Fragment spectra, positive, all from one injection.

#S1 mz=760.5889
strong (>30%): 760.5864 [precursor]
medium (5-30%): 184.0724 [C5H15NO4P+] 758.1661
weak (<5%): 86.0971 [C5H12N+] 124.9994 [C2H6O4P+] 166.0625 184.8559 184.9655 185.0648 185.1682 478.3307 496.3422 [C24H51NO7P+] 504.3458 [C26H51NO6P+] 522.3579 577.5223
Annotation?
PC 34:1, C42H82NO8P, [M+H]+; phosphatidylcholine by its class-specific fragments. Retention 6.7 min.

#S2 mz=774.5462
strong (>30%): 385.2747 [C25H37O3+] 774.5493 [precursor]
medium (5-30%): 390.2766 633.5257 [C43H69O3+]
weak (<5%): 184.0727 [C5H15NO4P+] 292.2995 [C20H38N+] 508.2834 [C27H43NO6P+] 756.5369 [C45H75NO6P+ loss of H2O]
Identity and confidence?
Lipid PE O-40:8 (C45H76NO7P, [M+H]+), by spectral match. Retention 6.7 min.

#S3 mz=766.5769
strong (>30%): 766.5741 [precursor]
medium (5-30%): 184.0729 [C5H15NO4P+] 625.5222 [C41H69O4+]
weak (<5%): 124.9994 339.2881 [C21H39O3+] 480.3443 526.3300 [C28H49NO6P+] 579.5347 580.5406 581.5444 764.1290
Identity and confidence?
[M+H]+ of PC O-36:5, C44H80NO7P (rule-based lipid annotation). Sum composition; the individual chains are not resolved. Retention 6.6 min.

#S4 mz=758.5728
strong (>30%): 758.5701 [precursor]
medium (5-30%): 184.0720 [C5H15NO4P+] 756.1562
weak (<5%): 86.0966 [C5H12N+] 124.9990 [C2H6O4P+] 166.0619 184.8563 184.9650 185.0645 185.1672 478.3282 496.3412 [C24H51NO7P+] 502.3297 [C26H49NO6P+] 575.5046
What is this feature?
[M+H]+ of PC 34:2, C42H80NO8P (rule-based lipid annotation). Retention 6.2 min.

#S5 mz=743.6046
strong (>30%): 743.6067 [precursor]
medium (5-30%): 184.0731 [C5H15NO4P+] 602.5116
weak (<5%): 313.2729 [C19H37O3+] 314.2730 599.4991 600.5075 [C35H71NO4P+] 601.5130 725.5686 741.2394
Annotation?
Level 3: SM 37:2;O2 | C42H83N2O6P | [M+H]+. Retention 6.4 min.

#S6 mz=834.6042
strong (>30%): 834.6026 [precursor]
medium (5-30%): 184.0725 [C5H15NO4P+] 831.9442
weak (<5%): 86.0970 [C5H12N+] 124.9995 [C2H6O4P+] 184.8569 184.9637 185.0654 185.1683 506.3616 524.3735 550.3314 651.5341
What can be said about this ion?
Fragments are those of a phosphatidylcholine. Mass fits PC 40:6, C48H84NO8P, as [M+H]+. Retention 6.8 min.

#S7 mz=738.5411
strong (>30%): 361.2740 [C23H37O3+] 738.5478 [precursor]
medium (5-30%): 378.2803 [C26H36NO+] 597.5197 [C40H69O3+]
weak (<5%): 129.0715 133.1012 171.1183 175.1429 203.1798 [C15H23+] 269.2308 330.2754 452.3310 [C26H47NO3P+] 484.2771 [C25H43NO6P+] 484.3025 580.5290 581.5646 597.5479 720.5182
Annotation?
Likely formula C42H76NO7P ([M+H]+, ion C42H77NO7P+). Class: Glycerophospholipids. Retention 7.0 min.

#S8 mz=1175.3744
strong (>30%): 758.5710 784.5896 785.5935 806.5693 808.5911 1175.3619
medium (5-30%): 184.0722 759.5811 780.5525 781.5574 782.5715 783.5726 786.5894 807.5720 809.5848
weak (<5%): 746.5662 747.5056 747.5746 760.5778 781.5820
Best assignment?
Not annotated. Retention 6.4 min.

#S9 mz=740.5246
strong (>30%): 599.5046 [C39H67O4+] 740.5247 [precursor]
medium (5-30%): 313.2743 [C19H37O3+]
Annotation?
The ion is C41H75NO8P+. Retention 6.4 min.

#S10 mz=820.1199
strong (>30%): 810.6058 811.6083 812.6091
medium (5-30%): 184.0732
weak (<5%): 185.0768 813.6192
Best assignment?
Unknown. Retention 6.8 min.

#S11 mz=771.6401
strong (>30%): 630.5482 771.6330 [precursor]
medium (5-30%): 184.0727 [C5H15NO4P+] 628.5386 [C37H75NO4P+] 629.5453
weak (<5%): 342.3088 343.3124 344.3135 753.6264
Which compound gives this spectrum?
sphingomyelin; SM 39:2;O2; C44H87N2O6P; [M+H]+. Retention 7.0 min.

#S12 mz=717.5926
strong (>30%): 184.0723 [C5H15NO4P+] 717.5922 [precursor]
medium (5-30%): 124.9992 699.5825 [C40H80N2O5P+ loss of H2O] 715.3053
weak (<5%): 86.0967
What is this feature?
Level 3: SM 35:1;O2 | C40H81N2O6P | [M+H]+. Retention 6.2 min.

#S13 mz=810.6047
strong (>30%): 810.6026 [precursor]
medium (5-30%): 184.0725 [C5H15NO4P+] 808.0223
weak (<5%): 86.0969 [C5H12N+] 124.9996 [C2H6O4P+] 184.8570 184.9650 185.0650 185.1692 506.3634 524.3737 [C26H55NO7P+] 526.3324 627.5344
Annotation?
phosphatidylcholine; PC 38:4; C46H84NO8P; [M+H]+. Retention 6.8 min.

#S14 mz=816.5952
strong (>30%): 816.6024
medium (5-30%): 184.0716 [C5H15NO4P+] 756.5573 758.5735 760.5814
weak (<5%): 551.4974 605.5420 633.5371 675.5117 675.5420 697.4725 757.5341 759.5797 772.5885 794.5686 814.0210
Identity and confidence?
ether phosphatidylcholine; PC O-40:8; C48H82NO7P; [M+H]+. Sum composition; the individual chains are not resolved. Retention 6.6 min.

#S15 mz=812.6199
strong (>30%): 812.6171 [precursor]
medium (5-30%): 184.0718 [C5H15NO4P+] 810.0303
weak (<5%): 86.0964 [C5H12N+] 124.9990 [C2H6O4P+] 184.8563 184.9651 185.0650 185.1671 506.3585 524.3726 [C26H55NO7P+] 528.3458 [C28H51NO6P+] 629.5508
What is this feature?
Lipid: PC 38:3 (C46H86NO8P, [M+H]+). Sum composition; the individual chains are not resolved. Retention 7.0 min.

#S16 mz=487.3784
strong (>30%): 427.3575 [C29H47O2+ loss of C2H4O2] 445.3698 [C29H49O3+ loss of C2H2O] 487.3801 [precursor]
medium (5-30%): 165.0900 [C10H13O2+] 177.0906 [C11H13O2+] 191.1055 [C12H15O2+] 203.1067 [C13H15O2+] 205.1206 [C13H17O2+] 231.1365 [C15H19O2+] 245.1514 [C16H21O2+]
weak (<5%): 151.0744 [C9H11O2+] 167.0697 175.0734 [C11H11O2+] 175.1124 188.0829 189.0897 [C12H13O2+] 189.1292 202.0973 213.1305 216.1135 217.1221 [C14H17O2+] 219.1360 263.1273 301.2218 399.3303 409.3596 417.3633
Annotation?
The ion is C31H51O4+. Retention 6.8 min.

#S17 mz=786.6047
strong (>30%): 786.6014 [precursor]
medium (5-30%): 184.0723 [C5H15NO4P+]
weak (<5%): 86.0970 [C5H12N+] 124.9993 [C2H6O4P+] 184.8561 184.9612 185.0656 185.1675 502.3304 506.3593 524.3717 [C26H55NO7P+] 603.5341 784.0953
Identity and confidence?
Fragments are those of a phosphatidylcholine. Mass fits PC 36:2, C44H84NO8P, as [M+H]+. Retention 6.8 min.

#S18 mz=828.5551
strong (>30%): 828.5539 [precursor]
medium (5-30%): 645.4870 769.4807 [C43H71NaO8P+ loss of C3H9N]
weak (<5%): 146.9812 623.5042 806.5696 825.9108
Identity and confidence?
Likely formula C46H80NO8P ([M+Na]+, ion C46H80NNaO8P+). Retention 6.1 min.

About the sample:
Source: Mus musculus
Study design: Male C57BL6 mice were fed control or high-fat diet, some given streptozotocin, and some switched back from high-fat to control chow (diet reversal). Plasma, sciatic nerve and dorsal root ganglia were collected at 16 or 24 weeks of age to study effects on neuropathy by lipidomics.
Strain: C57BL/6
Time: 24 weeks of age
Material: plasma
Treatment: high-fat diet plus streptozotocin
Project: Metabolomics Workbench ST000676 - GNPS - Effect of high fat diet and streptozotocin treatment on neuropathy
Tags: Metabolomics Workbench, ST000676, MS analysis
